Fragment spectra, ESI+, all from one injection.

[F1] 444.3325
93.0704 : 6% [C7H9+]
123.0806 : 46% [C8H11O+]
136.0756 : 5%
167.0703 : 11% [C9H11O3+]
169.0864 : 6% [C9H13O3+]
195.0651 : 100% [C10H11O4+]
203.1280 : 14% [C10H19O4+]
213.0749 : 6% [C10H13O5+]
269.1382 : 26%
285.1814 : 35%
285.8431 : 5%
299.1964 : 11%
325.2004 : 35%
444.3365 : 44% [C24H46NO6+ precursor]
ID: Ion C24H46NO6+, likely [M+NH4]+ of C24H42O6; structure open. Observed at 7.0 min.

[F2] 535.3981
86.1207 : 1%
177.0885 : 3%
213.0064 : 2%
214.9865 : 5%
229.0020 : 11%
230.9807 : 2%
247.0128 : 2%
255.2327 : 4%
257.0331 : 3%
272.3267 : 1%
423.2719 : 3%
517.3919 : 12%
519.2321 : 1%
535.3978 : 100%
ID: Unassigned. Observed at 7.1 min.

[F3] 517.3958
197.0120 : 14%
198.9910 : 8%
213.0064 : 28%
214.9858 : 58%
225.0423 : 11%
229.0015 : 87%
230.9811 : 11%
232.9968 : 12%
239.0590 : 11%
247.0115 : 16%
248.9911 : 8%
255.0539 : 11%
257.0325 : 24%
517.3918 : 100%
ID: Unassigned. Observed at 7.1 min.

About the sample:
MS platform: Q Exactive
This injection: medium: iron-free medium; extract: PPL SPE, acidified to pH 2; run type: medium control
Title: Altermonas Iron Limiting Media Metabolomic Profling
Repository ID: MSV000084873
